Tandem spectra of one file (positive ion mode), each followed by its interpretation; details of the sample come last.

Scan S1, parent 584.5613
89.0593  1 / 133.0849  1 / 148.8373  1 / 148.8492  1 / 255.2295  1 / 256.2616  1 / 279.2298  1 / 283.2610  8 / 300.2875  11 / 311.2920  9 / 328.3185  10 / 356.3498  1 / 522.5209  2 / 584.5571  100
Ion formula probably C36H74NO4+. Estimated probability 0.73. Retention time: 627 s. Collision energy 27.
Peaks: 255.2295 = C16H31O2+; 256.2616 = C16H34NO+; 279.2298 = C18H31O2+; 283.2610 = C18H35O2+; 300.2875 = C18H38NO2+; 311.2920 = C20H39O2+; 328.3185 = C20H42NO2+; 356.3498 = C22H46NO2+; 522.5209 = C34H68NO2+ loss of C2H6O2; 584.5571 = C36H74NO4+ (precursor)

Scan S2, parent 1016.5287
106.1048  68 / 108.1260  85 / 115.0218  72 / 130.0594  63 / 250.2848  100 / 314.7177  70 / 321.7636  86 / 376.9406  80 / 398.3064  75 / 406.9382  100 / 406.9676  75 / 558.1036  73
Unknown. Retention time: 628 s. Collision energy 27.

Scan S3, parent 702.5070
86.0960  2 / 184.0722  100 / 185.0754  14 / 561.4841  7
Composition C38H73NO8P+; not identified further. Class: Glycerophospholipids. Estimated probability 1.00. Retention time: 632 s. Collision energy 27.
Peaks: 184.0722 = C5H15NO4P+; 561.4841 = C36H65O4+

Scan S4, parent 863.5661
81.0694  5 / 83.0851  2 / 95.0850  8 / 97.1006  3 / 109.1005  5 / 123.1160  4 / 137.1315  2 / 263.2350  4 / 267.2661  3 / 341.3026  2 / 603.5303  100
C45H84O13P+; most likely C45H83O13P as [M+H]+. No structure assigned. Class: Glycerophospholipids. Estimated probability 0.91. Retention time: 640 s. Collision energy 27.
Peaks: 81.0694 = C6H9+; 95.0850 = C7H11+; 109.1005 = C8H13+; 123.1160 = C9H15+; 263.2350 = C18H31O+; 603.5303 = C39H71O4+

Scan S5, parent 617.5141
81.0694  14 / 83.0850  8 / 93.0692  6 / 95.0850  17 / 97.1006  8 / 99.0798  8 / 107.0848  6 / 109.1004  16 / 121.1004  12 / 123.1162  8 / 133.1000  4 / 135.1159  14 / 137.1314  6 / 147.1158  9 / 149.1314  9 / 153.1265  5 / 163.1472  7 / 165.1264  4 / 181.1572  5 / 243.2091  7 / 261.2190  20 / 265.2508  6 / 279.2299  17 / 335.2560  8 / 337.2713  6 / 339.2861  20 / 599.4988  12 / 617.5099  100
Ion formula probably C39H69O5+. Estimated probability 0.70. Retention time: 646 s. Collision energy 27.
Peaks: 81.0694 = C6H9+; 83.0850 = C6H11+; 93.0692 = C7H9+; 95.0850 = C7H11+; 97.1006 = C7H13+; 99.0798 = C6H11O+; 107.0848 = C8H11+; 109.1004 = C8H13+; 121.1004 = C9H13+; 123.1162 = C9H15+; 133.1000 = C10H13+; 135.1159 = C10H15+; 137.1314 = C10H17+; 147.1158 = C11H15+; 149.1314 = C11H17+; 153.1265 = C10H17O+; 163.1472 = C12H19+; 165.1264 = C11H17O+; 181.1572 = C12H21O+; 243.2091 = C18H27+; 261.2190 = C18H29O+; 265.2508 = C18H33O+; 279.2299 = C18H31O2+; 335.2560 = C21H35O3+; 337.2713 = C21H37O3+; 339.2861 = C21H39O3+; 599.4988 = C39H67O4+ loss of H2O; 617.5099 = C39H69O5+ (precursor)

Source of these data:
Source: Helicoverpa armigera
Acquired on: Thermo Fusion Tribrid Orbitrap
Sample metadata: treatment: artificial diet (control); material: whole larvae; medium: artificial diet; method: positive mode; time: early response (0.5-6 h); sample source: Early
Dataset: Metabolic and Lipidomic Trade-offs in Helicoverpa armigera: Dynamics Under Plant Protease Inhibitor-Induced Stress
